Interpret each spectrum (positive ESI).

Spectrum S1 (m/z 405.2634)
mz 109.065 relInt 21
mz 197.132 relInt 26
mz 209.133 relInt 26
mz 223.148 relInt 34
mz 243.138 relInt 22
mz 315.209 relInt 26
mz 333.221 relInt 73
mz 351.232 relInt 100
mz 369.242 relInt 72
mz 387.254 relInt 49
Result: C24H37O5+; most likely C24H36O5 as [M+H]+. No structure assigned. Likely class: Steroids and steroid derivatives. Eluted at 3.8 min.
Peak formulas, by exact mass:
109.065 = C7H9O+
197.132 = C15H17+
209.133 = C16H17+
243.138 = C16H19O2+
333.221 = C24H29O+ (H8O4 lost)
351.232 = C24H31O2+ (3 H2O lost)
369.242 = C24H33O3+ (2 H2O lost)
387.254 = C24H35O4+ (H2O lost)
Candidates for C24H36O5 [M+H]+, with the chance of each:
12alpha-hydroxy-3,7-diketocholanic acid, CC(CCC(=O)O)C1CCC2C3C(=O)CC4CC(=O)CCC4(C)C3CC(O)C12C (0.15)
3alpha,12alpha-Dihydroxy-6-oxo-5beta-chol-7-en-24-oic Acid, CC(CCC(=O)O)C1CCC2C3=CC(=O)C4CC(O)CCC4(C)C3CC(O)C21C (0.09)
6,7-diketolithocholic acid, CC(CCC(=O)O)C1CCC2C3C(=O)C(=O)C4CC(O)CCC4(C)C3CCC12C (0.04)
3alpha-Hydroxy-1,7-dioxo-5beta-cholan-24-oic Acid, CC(CCC(=O)O)C1CCC2C3C(=O)CC4CC(O)CC(=O)C4(C)C3CCC12C (0.04)
2beta,3beta-Dihydroxy-6-oxo-5alpha-chol-7-en-24-oic acid, CC(CCC(=O)O)C1CCC2C3=CC(=O)C4CC(O)C(O)CC4(C)C3CCC21C (0.03)
not listed (0.65)

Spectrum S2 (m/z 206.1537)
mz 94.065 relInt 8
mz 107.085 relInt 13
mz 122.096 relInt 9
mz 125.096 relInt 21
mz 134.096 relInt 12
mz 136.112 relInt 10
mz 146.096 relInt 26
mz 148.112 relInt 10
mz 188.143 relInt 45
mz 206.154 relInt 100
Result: Composition C13H20NO+; not identified further. Eluted at 4.3 min.
Peak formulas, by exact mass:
94.065 = C6H8N+
107.085 = C8H11+ (C5H9NO lost)
122.096 = C8H12N+ (C5H8O lost)
125.096 = C8H13O+ (C5H7N lost)
134.096 = C9H12N+ (C4H8O lost)
136.112 = C9H14N+ (C4H6O lost)
146.096 = C10H12N+ (C3H8O lost)
148.112 = C10H14N+ (C3H6O lost)
188.143 = C13H18N+ (H2O lost)
206.154 = precursor

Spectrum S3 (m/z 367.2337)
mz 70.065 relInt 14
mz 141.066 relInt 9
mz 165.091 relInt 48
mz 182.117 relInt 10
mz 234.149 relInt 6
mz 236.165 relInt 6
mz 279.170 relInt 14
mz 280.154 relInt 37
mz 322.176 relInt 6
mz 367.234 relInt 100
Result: C18H31N4O4+; most likely C18H30N4O4 as [M+H]+. No structure assigned. Likely class: Carboxylic acids and derivatives. Eluted at 4.0 min.
Peak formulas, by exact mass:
70.065 = C4H8N+
141.066 = C6H9N2O2+
165.091 = C10H13O2+
182.117 = C10H16NO2+
234.149 = C14H20NO2+
236.165 = C14H22NO2+
279.170 = C15H23N2O3+ (C3H8N2O lost)
280.154 = C15H22NO4+ (C3H9N3 lost)
322.176 = C16H24N3O4+ (C2H7N lost)
367.234 = precursor

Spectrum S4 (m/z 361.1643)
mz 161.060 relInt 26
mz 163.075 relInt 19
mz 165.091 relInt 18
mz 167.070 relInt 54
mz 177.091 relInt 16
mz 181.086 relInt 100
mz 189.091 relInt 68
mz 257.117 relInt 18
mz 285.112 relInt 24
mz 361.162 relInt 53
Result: No confident match or formula. Eluted at 3.6 min.

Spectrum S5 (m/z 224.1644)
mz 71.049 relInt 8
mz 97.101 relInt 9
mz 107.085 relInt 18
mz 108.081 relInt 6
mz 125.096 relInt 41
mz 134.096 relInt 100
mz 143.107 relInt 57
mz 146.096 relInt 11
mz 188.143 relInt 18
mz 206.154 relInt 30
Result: Composition C13H22NO2+; not identified further. Eluted at 4.2 min.
Peak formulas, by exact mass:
71.049 = C4H7O+
97.101 = C7H13+
107.085 = C8H11+
108.081 = C7H10N+
125.096 = C8H13O+ (C5H9NO lost)
134.096 = C9H12N+ (C4H10O2 lost)
143.107 = C8H15O2+ (C5H7N lost)
146.096 = C10H12N+ (C3H10O2 lost)
188.143 = C13H18N+ (2 H2O lost)
206.154 = C13H20NO+ (H2O lost)

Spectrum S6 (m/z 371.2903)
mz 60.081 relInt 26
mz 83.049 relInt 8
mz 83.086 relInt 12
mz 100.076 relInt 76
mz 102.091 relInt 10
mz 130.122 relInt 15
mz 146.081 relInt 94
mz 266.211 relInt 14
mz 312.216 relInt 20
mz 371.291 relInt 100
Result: Composition C20H39N2O4+; not identified further. Eluted at 4.2 min.
Peak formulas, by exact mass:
60.081 = C3H10N+
83.049 = C5H7O+
83.086 = C6H11+
100.076 = C5H10NO+
102.091 = C5H12NO+
130.122 = C7H16NO+
146.081 = C6H12NO3+
266.211 = C16H28NO2+
312.216 = C17H30NO4+ (C3H9N lost)
371.291 = precursor

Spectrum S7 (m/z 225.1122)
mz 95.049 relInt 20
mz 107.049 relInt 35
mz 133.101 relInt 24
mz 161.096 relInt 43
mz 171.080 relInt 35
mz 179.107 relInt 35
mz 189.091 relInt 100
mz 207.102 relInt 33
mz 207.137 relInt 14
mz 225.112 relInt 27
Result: C12H17O4+; most likely C12H16O4 as [M+H]+. No structure assigned. Eluted at 3.2 min.
Peak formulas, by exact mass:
95.049 = C6H7O+
107.049 = C7H7O+
133.101 = C10H13+ (C2H4O4 lost)
161.096 = C11H13O+ (CH2O2 + H2O lost)
171.080 = C12H11O+ (3 H2O lost)
179.107 = C11H15O2+ (CH2O2 lost)
189.091 = C12H13O2+ (2 H2O lost)
207.102 = C12H15O3+ (H2O lost)
225.112 = precursor

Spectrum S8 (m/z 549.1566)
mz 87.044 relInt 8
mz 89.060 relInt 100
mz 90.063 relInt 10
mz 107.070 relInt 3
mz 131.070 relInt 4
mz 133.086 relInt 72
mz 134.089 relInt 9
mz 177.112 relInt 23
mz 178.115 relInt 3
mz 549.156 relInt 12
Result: C24H30NaO13+; most likely C24H30O13 as [M+Na]+. No structure assigned. Likely class: Tannins. Eluted at 2.9 min.
Peak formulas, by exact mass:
87.044 = C4H7O2+
89.060 = C4H9O2+
133.086 = C6H13O3+
177.112 = C8H17O4+
549.156 = precursor
Candidates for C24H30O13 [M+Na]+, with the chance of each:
COc1cc(C(=O)OCC2OC(Oc3c(OC)cc(CO)cc3OC)C(O)C(O)C2O)cc(OC)c1O (in silico) (0.17)
COc1cc(C(=O)OCC2OC(Oc3cc(OC)c(OC)c(OC)c3)C(O)C(O)C2O)cc(OC)c1O (0.05)
not listed (0.78)

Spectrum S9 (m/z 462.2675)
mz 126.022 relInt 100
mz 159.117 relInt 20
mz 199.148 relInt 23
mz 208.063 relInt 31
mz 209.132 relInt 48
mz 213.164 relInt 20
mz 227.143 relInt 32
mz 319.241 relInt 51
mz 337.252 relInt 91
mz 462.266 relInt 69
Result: Best ion formula, uncertain: C26H40NO4S+. Eluted at 4.1 min.
Peak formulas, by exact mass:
126.022 = C2H8NO3S+
159.117 = C12H15+
199.148 = C15H19+
208.063 = C7H14NO4S+
209.132 = C16H17+
213.164 = C16H21+
227.143 = C16H19O+
319.241 = C24H31+
337.252 = C24H33O+
462.266 = precursor

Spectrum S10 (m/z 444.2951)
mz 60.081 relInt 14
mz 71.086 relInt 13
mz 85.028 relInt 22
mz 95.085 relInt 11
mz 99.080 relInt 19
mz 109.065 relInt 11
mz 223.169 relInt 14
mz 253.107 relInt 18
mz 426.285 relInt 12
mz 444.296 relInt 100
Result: C23H42NO7+; most likely C23H41NO7 as [M+H]+. No structure assigned. Likely class: Fatty Acyls. Eluted at 3.9 min.
Peak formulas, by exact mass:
60.081 = C3H10N+
71.086 = C5H11+
85.028 = C4H5O2+
95.085 = C7H11+
99.080 = C6H11O+
109.065 = C7H9O+
223.169 = C14H23O2+
426.285 = C23H40NO6+ (H2O lost)
444.296 = precursor

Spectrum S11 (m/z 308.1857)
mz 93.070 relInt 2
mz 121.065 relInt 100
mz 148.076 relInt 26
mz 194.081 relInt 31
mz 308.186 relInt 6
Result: C17H26NO4+; most likely C17H25NO4 as [M+H]+. No structure assigned. Likely class: Carboxylic acids and derivatives. Eluted at 3.3 min.
Peak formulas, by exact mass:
121.065 = C8H9O+
148.076 = C9H10NO+
194.081 = C10H12NO3+
308.186 = precursor
Candidates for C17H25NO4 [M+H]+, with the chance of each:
CCCCCC(=O)CC(NCCc1ccc(O)cc1)C(=O)O (in silico) (0.17)
not listed (0.83)

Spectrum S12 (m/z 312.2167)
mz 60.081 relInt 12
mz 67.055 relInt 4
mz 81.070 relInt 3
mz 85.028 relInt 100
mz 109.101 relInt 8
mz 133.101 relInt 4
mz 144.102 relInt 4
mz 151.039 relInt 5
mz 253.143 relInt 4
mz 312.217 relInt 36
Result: acylcarnitine; CAR 10:2; C17H29NO4; [M+H]+. Eluted at 3.1 min.
Peak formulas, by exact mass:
60.081 = C3H10N+
85.028 = C4H5O2+
109.101 = C8H13+
144.102 = C7H14NO2+
151.039 = C8H7O3+
253.143 = C14H21O4+ (C3H9N lost)
312.217 = precursor

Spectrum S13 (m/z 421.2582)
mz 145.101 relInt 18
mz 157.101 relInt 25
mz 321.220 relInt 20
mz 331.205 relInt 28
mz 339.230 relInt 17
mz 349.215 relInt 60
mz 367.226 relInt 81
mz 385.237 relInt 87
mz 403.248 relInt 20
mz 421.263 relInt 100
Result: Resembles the [M+H]+ spectrum of a known compound (CC(CCC(=O)O)C1CCC2C3C(=O)C(O)C4CC(O)CCC4(C)C3CCC12C, m/z 407.2792); the precursor differs by +O -H2. So [M+H]+ of C24H36O6. The scaffold is a hypothesis. Eluted at 3.9 min.
Peak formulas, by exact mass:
145.101 = C11H13+
157.101 = C12H13+
321.220 = C23H29O+
331.205 = C24H27O+ (H10O5 lost)
349.215 = C24H29O2+ (H8O4 lost)
367.226 = C24H31O3+ (3 H2O lost)
385.237 = C24H33O4+ (2 H2O lost)
403.248 = C24H35O5+ (H2O lost)
421.263 = precursor

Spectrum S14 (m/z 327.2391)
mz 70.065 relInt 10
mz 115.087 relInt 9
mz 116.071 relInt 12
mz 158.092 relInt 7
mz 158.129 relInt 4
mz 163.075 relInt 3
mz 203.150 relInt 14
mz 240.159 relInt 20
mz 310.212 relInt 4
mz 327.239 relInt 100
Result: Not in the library, but it fragments like FA 8:1 amide of arginine offset by +28.0313 = +C2H4. Formula C16H30N4O3, [M+H]+. Suggests C2H4 more (chain two carbons longer, or two methyls). The scaffold is a hypothesis. Eluted at 3.2 min.
Peak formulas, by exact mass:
70.065 = C4H8N+
115.087 = C5H11N2O+
116.071 = C5H10NO2+
158.092 = C6H12N3O2+
158.129 = C7H16N3O+
203.150 = C8H19N4O2+
240.159 = C13H22NO3+ (C3H9N3 lost)
310.212 = C16H28N3O3+ (NH3 lost)
327.239 = precursor

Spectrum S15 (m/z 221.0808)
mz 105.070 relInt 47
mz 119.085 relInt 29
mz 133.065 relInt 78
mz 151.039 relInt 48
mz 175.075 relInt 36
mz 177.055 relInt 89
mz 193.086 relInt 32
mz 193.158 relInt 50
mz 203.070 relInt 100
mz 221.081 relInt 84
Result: Composition C12H13O4+; not identified further. Eluted at 3.8 min.
Peak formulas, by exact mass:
105.070 = C8H9+
119.085 = C9H11+
133.065 = C9H9O+ (C3H4O3 lost)
151.039 = C8H7O3+ (C4H6O lost)
175.075 = C11H11O2+ (CH2O2 lost)
177.055 = C10H9O3+ (C2H4O lost)
193.086 = C11H13O3+ (CO lost)
203.070 = C12H11O3+ (H2O lost)
221.081 = precursor

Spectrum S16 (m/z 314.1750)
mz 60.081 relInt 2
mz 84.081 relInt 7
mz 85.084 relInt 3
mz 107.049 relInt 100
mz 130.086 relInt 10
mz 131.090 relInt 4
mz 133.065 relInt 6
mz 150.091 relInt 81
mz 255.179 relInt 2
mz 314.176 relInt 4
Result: Best ion formula, uncertain: C19H24NO3+. Eluted at 3.0 min.
Peak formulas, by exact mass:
84.081 = C5H10N+
107.049 = C7H7O+
130.086 = C6H12NO2+
133.065 = C9H9O+
150.091 = C9H12NO+
314.176 = precursor

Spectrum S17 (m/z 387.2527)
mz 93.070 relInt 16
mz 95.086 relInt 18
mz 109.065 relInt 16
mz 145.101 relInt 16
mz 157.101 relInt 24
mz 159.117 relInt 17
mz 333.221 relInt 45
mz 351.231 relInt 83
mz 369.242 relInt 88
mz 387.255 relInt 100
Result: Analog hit: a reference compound | CC(CCC(=O)O)C1CCC2C3C(=O)CC4CC(=O)CCC4(C)C3CCC12C | [M+H]+ | delta -2.0157 | -H2. That gives C24H34O4 ([M+H]+). The formula is firmer than the structure. Eluted at 3.8 min.
Peak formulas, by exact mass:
93.070 = C7H9+
95.086 = C7H11+
145.101 = C11H13+
157.101 = C12H13+
159.117 = C12H15+
333.221 = C24H29O+ (3 H2O lost)
387.255 = precursor

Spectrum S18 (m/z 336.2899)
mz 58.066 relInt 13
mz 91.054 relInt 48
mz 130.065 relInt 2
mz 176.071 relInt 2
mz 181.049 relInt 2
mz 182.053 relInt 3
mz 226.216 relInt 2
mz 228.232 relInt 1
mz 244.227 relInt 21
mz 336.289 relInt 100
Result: C21H38NO2+; most likely C21H38NO2 as [M]+. No structure assigned. Likely class: Benzene and substituted derivatives. Eluted at 3.7 min.
Peak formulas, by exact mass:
58.066 = C3H8N+
91.054 = C7H7+
244.227 = C14H30NO2+ (C7H8 lost)
336.289 = precursor
Candidates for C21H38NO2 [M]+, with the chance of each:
C[N+](C)(CCCCCCCCCCC(O)CO)Cc1ccccc1 (in silico) (0.18)
not listed (0.82)

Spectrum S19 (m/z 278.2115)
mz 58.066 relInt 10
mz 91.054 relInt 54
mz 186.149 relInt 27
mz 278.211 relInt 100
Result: C17H28NO2+; most likely C17H28NO2 as [M]+. No structure assigned. Likely class: Benzene and substituted derivatives. Eluted at 3.2 min.
Peak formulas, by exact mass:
58.066 = C3H8N+
91.054 = C7H7+
186.149 = C10H20NO2+ (C7H8 lost)
278.211 = precursor
Candidates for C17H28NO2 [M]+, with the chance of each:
C[N+](C)(CCCCCCCC(=O)O)Cc1ccccc1 (in silico) (0.24)
not listed (0.76)

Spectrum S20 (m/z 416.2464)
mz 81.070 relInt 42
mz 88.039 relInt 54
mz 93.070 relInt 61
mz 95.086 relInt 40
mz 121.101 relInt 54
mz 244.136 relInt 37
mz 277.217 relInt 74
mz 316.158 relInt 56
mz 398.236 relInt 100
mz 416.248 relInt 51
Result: C21H38NO5S+; most likely C21H37NO5S as [M+H]+. No structure assigned. Eluted at 4.0 min.
Peak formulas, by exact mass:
81.070 = C6H9+
88.039 = C3H6NO2+
93.070 = C7H9+
95.086 = C7H11+
121.101 = C9H13+
244.136 = C12H22NO2S+
277.217 = C18H29O2+
316.158 = C15H26NO4S+
398.236 = C21H36NO4S+ (H2O lost)
416.248 = precursor
Candidates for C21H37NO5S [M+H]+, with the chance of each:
CCCCCC(O)C(C=C=CCCCCCCCC(=O)O)SCC(N)C(=O)O (in silico) (0.10)
not listed (0.90)

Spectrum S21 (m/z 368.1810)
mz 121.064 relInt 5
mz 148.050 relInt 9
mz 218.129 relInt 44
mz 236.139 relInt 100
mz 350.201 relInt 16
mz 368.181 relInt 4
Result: C17H26N3O6+; most likely C17H25N3O6 as [M+H]+. No structure assigned. Likely class: Pyrimidine nucleosides. Eluted at 3.0 min.
Peak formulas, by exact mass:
121.064 = C8H9O+
148.050 = C7H6N3O+
218.129 = C12H16N3O+
236.139 = C12H18N3O2+
368.181 = precursor
Candidates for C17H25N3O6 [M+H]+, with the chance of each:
CCCCCC(O)c1cnc2ccn(C3OC(CO)C(O)C3O)c(=O)n12 (in silico) (0.15)
not listed (0.85)

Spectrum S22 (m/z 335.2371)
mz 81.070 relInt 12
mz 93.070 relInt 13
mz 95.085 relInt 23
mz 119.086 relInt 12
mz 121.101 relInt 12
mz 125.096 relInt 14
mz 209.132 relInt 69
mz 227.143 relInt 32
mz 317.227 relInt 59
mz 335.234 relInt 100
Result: Best ion formula, uncertain: C24H31O+. Eluted at 4.0 min.
Peak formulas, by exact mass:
81.070 = C6H9+
93.070 = C7H9+
95.085 = C7H11+
119.086 = C9H11+
121.101 = C9H13+
125.096 = C8H13O+
209.132 = C16H17+
227.143 = C16H19O+
317.227 = C24H29+ (H2O lost)
335.234 = precursor

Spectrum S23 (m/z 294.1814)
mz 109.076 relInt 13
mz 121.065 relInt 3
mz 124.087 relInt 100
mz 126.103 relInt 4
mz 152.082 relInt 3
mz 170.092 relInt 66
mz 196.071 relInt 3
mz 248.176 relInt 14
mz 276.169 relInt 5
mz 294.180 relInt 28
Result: C15H24N3O3+; most likely C15H23N3O3 as [M+H]+. No structure assigned. Likely class: Carboxylic acids and derivatives. Eluted at 2.9 min.
Peak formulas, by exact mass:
109.076 = C6H9N2+
124.087 = C6H10N3+
126.103 = C6H12N3+
170.092 = C7H12N3O2+
248.176 = C14H22N3O+ (CH2O2 lost)
294.180 = precursor

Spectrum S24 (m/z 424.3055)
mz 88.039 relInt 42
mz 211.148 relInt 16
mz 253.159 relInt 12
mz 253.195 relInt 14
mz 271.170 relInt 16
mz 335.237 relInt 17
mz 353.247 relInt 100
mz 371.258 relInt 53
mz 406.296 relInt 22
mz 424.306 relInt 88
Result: Composition C24H42NO5+; not identified further. Likely class: Steroids and steroid derivatives. Eluted at 3.5 min.
Peak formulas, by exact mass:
88.039 = C3H6NO2+
211.148 = C16H19+
335.237 = C24H31O+ (H11NO4 lost)
353.247 = C24H33O2+ (H9NO3 lost)
371.258 = C24H35O3+ (2 H2O + NH3 lost)
406.296 = C24H40NO4+ (H2O lost)
424.306 = precursor
Candidates, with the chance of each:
CC(CCC(=O)O)C1CCC2C3C(O)CC4CC(O)CC(N)C4(C)C3CC(O)C12C as [M+H]+ (0.06)
3-alpha-7-beta-12-keto, CC(CCC(=O)O)C1CCC2C3C(O)CC4CC(O)CCC4(C)C3CC(=O)C12C as [M+NH4]+ (0.04)
not listed (0.90)

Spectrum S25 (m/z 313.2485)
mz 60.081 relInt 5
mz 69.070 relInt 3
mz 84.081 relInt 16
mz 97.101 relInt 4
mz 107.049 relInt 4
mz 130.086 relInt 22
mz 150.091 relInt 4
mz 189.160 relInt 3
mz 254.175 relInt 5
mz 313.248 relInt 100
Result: Composition C17H33N2O3+; not identified further. Likely class: Carboxylic acids and derivatives. Eluted at 3.0 min.
Peak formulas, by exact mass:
60.081 = C3H10N+
69.070 = C5H9+
84.081 = C5H10N+
97.101 = C7H13+
107.049 = C7H7O+
130.086 = C6H12NO2+
150.091 = C9H12NO+
189.160 = C9H21N2O2+
254.175 = C14H24NO3+ (C3H9N lost)
313.248 = precursor

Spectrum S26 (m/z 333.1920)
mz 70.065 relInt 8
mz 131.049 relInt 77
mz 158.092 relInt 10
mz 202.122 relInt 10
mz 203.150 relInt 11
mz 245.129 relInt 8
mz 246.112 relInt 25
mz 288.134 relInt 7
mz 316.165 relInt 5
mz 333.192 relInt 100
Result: C17H25N4O3+; most likely C17H24N4O3 as [M+H]+. No structure assigned. Eluted at 3.0 min.
Peak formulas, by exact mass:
70.065 = C4H8N+
131.049 = C9H7O+
158.092 = C6H12N3O2+
202.122 = C13H16NO+
203.150 = C8H19N4O2+
245.129 = C14H17N2O2+ (C3H8N2O lost)
246.112 = C14H16NO3+ (C3H9N3 lost)
288.134 = C15H18N3O3+ (C2H7N lost)
316.165 = C17H22N3O3+ (NH3 lost)
333.192 = precursor

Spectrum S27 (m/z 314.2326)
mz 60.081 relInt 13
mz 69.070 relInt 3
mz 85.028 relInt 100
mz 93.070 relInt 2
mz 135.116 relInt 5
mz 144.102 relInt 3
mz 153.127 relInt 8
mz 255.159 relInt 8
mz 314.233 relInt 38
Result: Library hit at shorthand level: CAR 10:1 | C17H32NO4 | [M]+. Class: acylcarnitine. Eluted at 3.4 min.
Peak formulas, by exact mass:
60.081 = C3H10N+
85.028 = C4H5O2+
135.116 = C10H15+
153.127 = C10H17O+
255.159 = C14H23O4+ (C3H9N lost)
314.233 = precursor

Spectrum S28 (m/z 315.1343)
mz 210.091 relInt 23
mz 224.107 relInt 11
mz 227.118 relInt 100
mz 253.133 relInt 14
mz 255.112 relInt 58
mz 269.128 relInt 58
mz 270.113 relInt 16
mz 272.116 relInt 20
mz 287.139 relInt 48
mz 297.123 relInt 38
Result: C17H19N2O4+; most likely C17H18N2O4 as [M+H]+. No structure assigned. Eluted at 3.7 min.
Peak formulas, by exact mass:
210.091 = C14H12NO+
224.107 = C15H14NO+ (C2H5NO3 lost)
227.118 = C14H15N2O+ (C3H4O3 lost)
253.133 = C16H17N2O+ (CH2O3 lost)
255.112 = C15H15N2O2+ (C2H4O2 lost)
269.128 = C16H17N2O2+ (CH2O2 lost)
270.113 = C16H16NO3+ (CH3NO lost)
272.116 = C15H16N2O3+•
287.139 = C16H19N2O3+ (CO lost)
297.123 = C17H17N2O3+ (H2O lost)
Candidates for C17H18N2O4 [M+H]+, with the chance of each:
C=CC1=C(C)C(=O)NC1=Cc1[nH]c(C=O)c(CCC(=O)O)c1C (0.18)
C=CC1=C(C)C(=Cc2[nH]c(C=O)c(CCC(=O)O)c2C)NC1=O (0.09)
not listed (0.73)

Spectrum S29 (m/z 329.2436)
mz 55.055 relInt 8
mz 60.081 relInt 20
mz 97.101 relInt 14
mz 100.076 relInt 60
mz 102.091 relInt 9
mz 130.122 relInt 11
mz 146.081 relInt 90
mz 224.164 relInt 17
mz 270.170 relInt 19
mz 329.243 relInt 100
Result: Composition C17H33N2O4+; not identified further. Eluted at 2.8 min.
Peak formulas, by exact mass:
55.055 = C4H7+
60.081 = C3H10N+
97.101 = C7H13+
100.076 = C5H10NO+
102.091 = C5H12NO+
130.122 = C7H16NO+
146.081 = C6H12NO3+
224.164 = C13H22NO2+
270.170 = C14H24NO4+ (C3H9N lost)
329.243 = precursor

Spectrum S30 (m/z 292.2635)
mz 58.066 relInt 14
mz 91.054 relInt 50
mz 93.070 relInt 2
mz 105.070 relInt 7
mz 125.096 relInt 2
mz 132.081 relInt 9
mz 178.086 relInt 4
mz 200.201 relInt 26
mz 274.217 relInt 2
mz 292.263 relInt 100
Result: C19H34NO+; most likely C19H34NO as [M]+. No structure assigned. Likely class: Benzene and substituted derivatives. Eluted at 3.9 min.
Peak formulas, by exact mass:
58.066 = C3H8N+
91.054 = C7H7+
93.070 = C7H9+
105.070 = C8H9+
125.096 = C8H13O+
132.081 = C9H10N+
200.201 = C12H26NO+ (C7H8 lost)
292.263 = precursor
Candidates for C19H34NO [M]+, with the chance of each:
C[N+](C)(CCCCCCCCCCO)Cc1ccccc1 (in silico) (0.22)
not listed (0.78)

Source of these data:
Source given for the study: environmental samples
Mass spectrometer: Q Exactive
Method: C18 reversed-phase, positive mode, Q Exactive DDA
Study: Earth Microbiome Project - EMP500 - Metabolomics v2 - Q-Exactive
